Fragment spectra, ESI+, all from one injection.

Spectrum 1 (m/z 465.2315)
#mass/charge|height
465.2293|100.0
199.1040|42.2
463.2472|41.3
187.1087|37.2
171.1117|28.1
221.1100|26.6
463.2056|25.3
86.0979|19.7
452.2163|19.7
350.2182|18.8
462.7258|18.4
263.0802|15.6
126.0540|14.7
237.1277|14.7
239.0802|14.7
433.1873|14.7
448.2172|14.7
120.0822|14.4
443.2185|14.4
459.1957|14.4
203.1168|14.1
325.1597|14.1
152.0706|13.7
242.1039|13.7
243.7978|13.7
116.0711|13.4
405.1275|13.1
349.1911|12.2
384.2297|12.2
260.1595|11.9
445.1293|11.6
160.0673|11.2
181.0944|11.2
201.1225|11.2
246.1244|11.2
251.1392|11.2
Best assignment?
The ion is C20H34N4NaO7+. This ion alone may not settle the call. Confidence 0.98. tR 2.3 min.
Assigned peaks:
  86.0979 C5H12N+
  116.0711 C5H10NO2+
  120.0822 C8H10N+
  152.0706 C8H10NO2+
  237.1277 C17H17O+
  242.1039 C11H16NO5+
  325.1597 C15H26NaO6+ (loss of C5H8N4O)
  349.1911 C13H30N2NaO7+ (loss of C7H4N2)
  350.2182 C16H32NO7+ (loss of C4H2N3Na)
  465.2293 C20H34N4NaO7+ (precursor)

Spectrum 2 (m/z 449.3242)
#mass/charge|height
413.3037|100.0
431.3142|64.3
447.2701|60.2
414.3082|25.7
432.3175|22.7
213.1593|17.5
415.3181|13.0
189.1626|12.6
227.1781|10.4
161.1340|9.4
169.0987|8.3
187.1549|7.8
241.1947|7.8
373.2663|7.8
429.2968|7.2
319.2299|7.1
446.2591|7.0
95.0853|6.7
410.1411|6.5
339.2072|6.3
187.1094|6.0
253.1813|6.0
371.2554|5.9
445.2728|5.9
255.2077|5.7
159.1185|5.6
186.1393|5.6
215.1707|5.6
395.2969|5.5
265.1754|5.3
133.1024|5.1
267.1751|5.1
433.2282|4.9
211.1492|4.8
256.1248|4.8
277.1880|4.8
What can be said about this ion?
The ion is C27H45O5+. Confidence 0.99. tR 5.1 min.
Assigned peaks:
  95.0853 C7H11+
  133.1024 C10H13+
  189.1626 C14H21+
  211.1492 C16H19+
  227.1781 C17H23+
  241.1947 C18H25+
  253.1813 C15H25O3+ (loss of C12H20O2)
  371.2554 C24H35O3+ (loss of C3H10O2)
  395.2969 C27H39O2+ (loss of 3 H2O)
  413.3037 C27H41O3+ (loss of 2 H2O)
  431.3142 C27H43O4+ (loss of H2O)

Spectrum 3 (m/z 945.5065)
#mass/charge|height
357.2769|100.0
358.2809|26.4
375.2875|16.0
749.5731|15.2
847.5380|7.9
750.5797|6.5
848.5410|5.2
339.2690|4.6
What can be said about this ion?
The ion is C48H81O14S2+. Confidence 0.99. tR 5.7 min.
Assigned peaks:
  357.2769 C24H37O2+
  375.2875 C24H39O3+
  749.5731 C45H81O6S+ (loss of C3O8S)
  847.5380 C48H79O10S+ (loss of H2O4S)

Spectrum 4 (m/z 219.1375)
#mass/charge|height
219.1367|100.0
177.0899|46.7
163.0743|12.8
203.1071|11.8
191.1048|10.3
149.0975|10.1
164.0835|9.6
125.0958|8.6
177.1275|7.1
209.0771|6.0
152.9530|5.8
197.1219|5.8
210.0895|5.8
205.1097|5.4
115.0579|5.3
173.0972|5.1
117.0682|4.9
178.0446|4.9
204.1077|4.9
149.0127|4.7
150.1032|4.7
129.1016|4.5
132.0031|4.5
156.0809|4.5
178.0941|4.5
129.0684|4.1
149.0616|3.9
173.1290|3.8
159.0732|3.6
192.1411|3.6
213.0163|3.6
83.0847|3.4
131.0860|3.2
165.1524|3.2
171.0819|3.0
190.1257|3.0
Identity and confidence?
The ion is C14H19O2+. Confidence 0.94. tR 3.4 min.
Assigned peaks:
  83.0847 C6H11+ (loss of C8H8O2)
  125.0958 C8H13O+ (loss of C6H6O)
  129.0684 C10H9+ (loss of C4H10O2)
  131.0860 C10H11+ (loss of C4H8O2)
  149.0975 C10H13O+ (loss of C4H6O)
  163.0743 C10H11O2+ (loss of C4H8)
  171.0819 C12H11O+ (loss of C2H8O)
  173.0972 C12H13O+ (loss of C2H6O)
  177.0899 C11H13O2+ (loss of C3H6)
  177.1275 C12H17O+ (loss of C2H2O)
  191.1048 C12H15O2+ (loss of C2H4)
  203.1071 C13H15O2+ (loss of CH4)
  219.1367 C14H19O2+ (precursor)

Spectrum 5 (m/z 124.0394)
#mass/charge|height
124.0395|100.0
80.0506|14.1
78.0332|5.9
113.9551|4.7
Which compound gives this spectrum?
Likely formula C6H5NO2 ([M+H]+, ion C6H6NO2+). Confidence 0.92. tR 3.0 min.
Ranked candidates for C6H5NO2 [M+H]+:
  nicotinic acid, O=C(O)c1cccnc1: 0.48
  Picolinic acid, O=C(O)c1ccccn1: 0.17
  Isonicotinic acid, O=C(O)c1ccncc1: 0.09
  other: 0.26
Assigned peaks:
  78.0332 C5H4N+ (loss of CH2O2)
  80.0506 C5H6N+ (loss of CO2)
  124.0395 C6H6NO2+ (precursor)

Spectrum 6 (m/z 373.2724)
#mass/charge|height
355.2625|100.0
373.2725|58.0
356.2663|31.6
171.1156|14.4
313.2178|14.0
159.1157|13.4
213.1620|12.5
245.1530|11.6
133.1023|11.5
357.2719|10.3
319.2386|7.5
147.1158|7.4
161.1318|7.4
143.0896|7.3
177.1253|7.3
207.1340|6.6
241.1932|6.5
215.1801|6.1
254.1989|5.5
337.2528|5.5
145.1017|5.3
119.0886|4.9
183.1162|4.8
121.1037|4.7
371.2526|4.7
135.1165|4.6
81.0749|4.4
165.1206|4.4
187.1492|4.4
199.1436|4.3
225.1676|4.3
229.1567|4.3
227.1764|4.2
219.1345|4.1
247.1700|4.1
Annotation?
[M+H-2H2O]+ of C24H40O5: cholic acid, CC(CCC(=O)O)C1CCC2C3C(O)CC4CC(O)CCC4(C)C3CC(O)C12C, or an isomer much like it. Confidence 0.92. tR 6.6 min.
Ranked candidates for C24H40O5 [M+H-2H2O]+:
  cholic acid, CC(CCC(=O)O)C1CCC2C3C(O)CC4CC(O)CCC4(C)C3CC(O)C12C: 0.17
  Cygnocholic acid, CC(CCC(=O)O)C1CC(O)C2C3C(O)CC4CC(O)CCC4(C)C3CCC12C: 0.07
  CC(CCC(=O)O)C1CCC2C3C(O)CC4CC(O)CCC4(C)C3C(O)CC12C: 0.06
  6a,12a-Dihydroxylithocholic acid, CC(CCC(=O)O)C1CCC2C3CC(O)C4CC(O)CCC4(C)C3CC(O)C12C: 0.05
  other: 0.65
Assigned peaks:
  133.1023 C10H13+
  135.1165 C10H15+
  145.1017 C11H13+
  147.1158 C11H15+
  159.1157 C12H15+
  161.1318 C12H17+
  171.1156 C13H15+
  183.1162 C14H15+ (loss of C10H22O3)
  187.1492 C14H19+ (loss of C10H18O3)
  213.1620 C16H21+ (loss of C8H16O3)
  215.1801 C16H23+ (loss of C8H14O3)
  229.1567 C16H21O+ (loss of C8H16O2)
  241.1932 C18H25+ (loss of C6H12O3)
  245.1530 C16H21O2+ (loss of C8H16O)
  247.1700 C16H23O2+ (loss of C8H14O)
  313.2178 C21H29O2+ (loss of C3H8O)
  337.2528 C24H33O+ (loss of 2 H2O)
  355.2625 C24H35O2+ (loss of H2O)
  373.2725 C24H37O3+ (precursor)

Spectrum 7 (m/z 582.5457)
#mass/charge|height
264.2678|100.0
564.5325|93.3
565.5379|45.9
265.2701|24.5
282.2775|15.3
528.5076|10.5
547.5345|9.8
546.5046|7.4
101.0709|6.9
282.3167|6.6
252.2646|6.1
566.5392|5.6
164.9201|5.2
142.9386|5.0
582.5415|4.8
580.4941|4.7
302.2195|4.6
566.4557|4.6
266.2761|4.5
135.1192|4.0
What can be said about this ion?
Likely formula C36H71NO4 ([M+H]+, ion C36H72NO4+). Likely class: Sphingolipids. Confidence 0.96. tR 12.4 min.
Assigned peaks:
  264.2678 C18H34N+
  282.2775 C18H36NO+
  282.3167 C19H40N+
  564.5325 C36H70NO3+ (loss of H2O)
  582.5415 C36H72NO4+ (precursor)

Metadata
Organism or sample type: Mus musculus
MS platform: maXis
Health: T1d, NASH driven HCC
Treatment: high-fat diet
Material: feces
Strain: C57Bl/6
Antibiotics: none
Time: 6 months
Method: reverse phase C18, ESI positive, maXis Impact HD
Genotype: Pigr knockout
Extract: ethanol-water (9:1)
Dataset: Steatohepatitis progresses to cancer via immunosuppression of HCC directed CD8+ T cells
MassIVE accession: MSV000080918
